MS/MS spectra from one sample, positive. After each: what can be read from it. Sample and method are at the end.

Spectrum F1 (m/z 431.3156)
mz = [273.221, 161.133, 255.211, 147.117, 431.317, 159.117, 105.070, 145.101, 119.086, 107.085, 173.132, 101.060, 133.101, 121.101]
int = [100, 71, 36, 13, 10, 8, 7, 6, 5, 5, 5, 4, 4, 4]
Ion C27H43O4+, likely [M+H]+ of C27H42O4; structure open. Likely class: Steroids and steroid derivatives. Estimated probability 0.94. Elutes at 571 s.
Annotated peaks: 101.060 C5H9O2+; 105.070 C8H9+; 107.085 C8H11+; 119.086 C9H11+; 121.101 C9H13+; 133.101 C10H13+; 145.101 C11H13+; 147.117 C11H15+; 159.117 C12H15+; 161.133 C12H17+; 173.132 C13H17+; 255.211 C19H27+; 273.221 C19H29O+; 431.317 C27H43O4+ precursor

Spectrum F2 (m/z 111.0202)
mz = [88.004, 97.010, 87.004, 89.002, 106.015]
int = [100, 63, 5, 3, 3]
No confident match or formula. Elutes at 565 s.

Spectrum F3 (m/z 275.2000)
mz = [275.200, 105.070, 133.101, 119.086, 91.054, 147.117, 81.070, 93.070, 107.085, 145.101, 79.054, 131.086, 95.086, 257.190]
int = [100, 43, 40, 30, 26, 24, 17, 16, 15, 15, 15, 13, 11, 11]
Composition C18H27O2+; not identified further. Likely class: Fatty Acyls. Estimated probability 1.00. Elutes at 581 s.
Annotated peaks: 79.054 C6H7+; 81.070 C6H9+; 91.054 C7H7+; 93.070 C7H9+; 95.086 C7H11+; 105.070 C8H9+; 107.085 C8H11+; 119.086 C9H11+; 131.086 C10H11+; 133.101 C10H13+; 145.101 C11H13+; 147.117 C11H15+; 257.190 C18H25O+ (loss of H2O); 275.200 C18H27O2+ precursor

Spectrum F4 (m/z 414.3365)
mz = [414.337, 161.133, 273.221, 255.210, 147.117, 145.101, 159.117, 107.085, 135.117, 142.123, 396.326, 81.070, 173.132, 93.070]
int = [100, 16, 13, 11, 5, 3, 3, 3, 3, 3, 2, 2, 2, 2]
Composition C27H44NO2+; not identified further. Likely class: Steroids and steroid derivatives. Estimated probability 1.00. Elutes at 550 s.
Annotated peaks: 81.070 C6H9+; 93.070 C7H9+; 107.085 C8H11+; 135.117 C10H15+; 142.123 C8H16NO+; 145.101 C11H13+; 147.117 C11H15+; 159.117 C12H15+; 161.133 C12H17+; 173.132 C13H17+; 255.210 C19H27+; 273.221 C19H29O+; 396.326 C27H42NO+ (loss of H2O); 414.337 C27H44NO2+ precursor

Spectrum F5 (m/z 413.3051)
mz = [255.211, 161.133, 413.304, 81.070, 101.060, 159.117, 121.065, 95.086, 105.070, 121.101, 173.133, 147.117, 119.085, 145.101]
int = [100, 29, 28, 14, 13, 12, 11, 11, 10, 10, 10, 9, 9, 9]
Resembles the [M+H-H2O]+ spectrum of Tigogenin (CC1CCC2(OC1)OC1CC3C4CCC5CC(O)CCC5(C)C4CCC3(C)C1C2C, m/z 399.3258); the precursor differs by +O -H2. That gives C27H41O3+. Probably CH2 oxidized to a carbonyl; the site is not known. The formula is firmer than the structure. Elutes at 576 s.
Annotated peaks: 81.070 C6H9+; 95.086 C7H11+; 105.070 C8H9+; 119.085 C9H11+; 121.065 C8H9O+; 121.101 C9H13+; 145.101 C11H13+; 147.117 C11H15+; 159.117 C12H15+; 161.133 C12H17+; 173.133 C13H17+; 255.211 C19H27+; 413.304 C27H41O3+ precursor

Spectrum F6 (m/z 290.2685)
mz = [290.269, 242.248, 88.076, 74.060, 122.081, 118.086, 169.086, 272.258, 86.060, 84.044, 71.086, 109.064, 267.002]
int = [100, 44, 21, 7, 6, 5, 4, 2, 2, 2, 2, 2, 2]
Tentative composition C16H36NO3+. Estimated probability 0.50. Elutes at 570 s.
Annotated peaks: 74.060 C3H8NO+; 86.060 C4H8NO+; 88.076 C4H10NO+; 118.086 C5H12NO2+; 122.081 C4H12NO3+; 242.248 C15H32NO+ (loss of CH4O2); 272.258 C16H34NO2+ (loss of H2O); 290.269 C16H36NO3+ precursor

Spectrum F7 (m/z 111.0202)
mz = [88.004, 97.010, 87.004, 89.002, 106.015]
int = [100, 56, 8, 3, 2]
No annotation. Elutes at 574 s.

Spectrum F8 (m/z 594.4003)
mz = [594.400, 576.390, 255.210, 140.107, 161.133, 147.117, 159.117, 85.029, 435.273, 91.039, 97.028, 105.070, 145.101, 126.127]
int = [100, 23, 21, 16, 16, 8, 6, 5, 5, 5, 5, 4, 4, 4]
Tentative composition C33H56NO8+. Likely class: Steroids and steroid derivatives. Estimated probability 0.77. Elutes at 556 s.
Annotated peaks: 85.029 C4H5O2+; 91.039 C3H7O3+; 97.028 C5H5O2+; 105.070 C8H9+; 126.127 C8H16N+; 140.107 C8H14NO+; 145.101 C11H13+; 147.117 C11H15+; 159.117 C12H15+; 161.133 C12H17+; 255.210 C19H27+; 435.273 C25H39O6+; 576.390 C33H54NO7+ (loss of H2O); 594.400 C33H56NO8+ precursor

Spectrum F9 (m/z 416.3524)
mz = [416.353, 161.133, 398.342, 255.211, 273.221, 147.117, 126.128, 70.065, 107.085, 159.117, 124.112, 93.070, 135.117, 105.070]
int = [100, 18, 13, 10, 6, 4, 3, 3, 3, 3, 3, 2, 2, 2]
[M+H]+, C27H45NO2, CC1CCC2(NC1)OC1CC3C4CCC5CC(O)CCC5(C)C4CCC3(C)C1C2C, Tomatidine [level 2]. Class: Lipids and lipid-like molecules / Steroids and steroid derivatives. Elutes at 568 s.
Annotated peaks: 70.065 C4H8N+; 93.070 C7H9+; 105.070 C8H9+; 107.085 C8H11+; 124.112 C8H14N+; 126.128 C8H16N+; 135.117 C10H15+; 147.117 C11H15+; 159.117 C12H15+; 161.133 C12H17+; 255.211 C19H27+; 273.221 C19H29O+; 398.342 C27H44NO+ (loss of H2O); 416.353 C27H46NO2+ precursor

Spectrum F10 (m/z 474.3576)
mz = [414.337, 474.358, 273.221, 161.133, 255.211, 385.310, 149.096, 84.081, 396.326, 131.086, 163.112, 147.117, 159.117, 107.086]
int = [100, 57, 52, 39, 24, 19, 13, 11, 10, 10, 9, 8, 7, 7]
Composition C29H48NO4+; not identified further. Likely class: Steroids and steroid derivatives. Estimated probability 1.00. Elutes at 564 s.
Annotated peaks: 84.081 C5H10N+; 107.086 C8H11+; 131.086 C10H11+; 147.117 C11H15+; 149.096 C10H13O+; 159.117 C12H15+; 161.133 C12H17+; 163.112 C11H15O+; 255.211 C19H27+; 273.221 C19H29O+; 385.310 C26H41O2+ (loss of C3H7NO2); 396.326 C27H42NO+ (loss of C2H6O3); 414.337 C27H44NO2+ (loss of C2H4O2); 474.358 C29H48NO4+ precursor

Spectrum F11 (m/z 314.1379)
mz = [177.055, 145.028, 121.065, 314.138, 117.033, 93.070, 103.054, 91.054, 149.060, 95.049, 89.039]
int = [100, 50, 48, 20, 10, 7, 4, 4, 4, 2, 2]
Level 2: feruloyltyramine | C18H19NO4 | [M+H]+ | COc1cc(C=CC(=O)NCCc2ccc(O)cc2)ccc1O. Class: Benzenoids > Phenols. Elutes at 562 s.
Annotated peaks: 91.054 C7H7+ benzyl/tropylium; 93.070 C7H9+; 103.054 C8H7+; 117.033 C8H5O+; 121.065 C8H9O+; 145.028 C9H5O2+; 149.060 C9H9O2+; 177.055 C10H9O3+ feruloyl acylium; 314.138 C18H20NO4+ precursor

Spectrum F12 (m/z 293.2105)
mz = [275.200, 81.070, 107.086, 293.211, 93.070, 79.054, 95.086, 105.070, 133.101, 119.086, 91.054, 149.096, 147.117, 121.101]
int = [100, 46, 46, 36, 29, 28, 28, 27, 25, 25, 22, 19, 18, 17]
Composition C18H29O3+; not identified further. Estimated probability 1.00. Elutes at 581 s.
Annotated peaks: 79.054 C6H7+; 81.070 C6H9+; 91.054 C7H7+; 93.070 C7H9+; 95.086 C7H11+; 105.070 C8H9+; 107.086 C8H11+; 119.086 C9H11+; 121.101 C9H13+; 133.101 C10H13+; 147.117 C11H15+; 149.096 C10H13O+; 275.200 C18H27O2+ (loss of H2O); 293.211 C18H29O3+ precursor

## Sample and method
Species: Solanum lycopersicum
Mass spectrometer: Q Exactive
Sample metadata: time: 3 days post planting; material: Seedling; extract: methanol-water (1:1); method: Scherzo column, positive ESI, Q Exactive
Dataset: Tomato Endophyte Positive Mode
MassIVE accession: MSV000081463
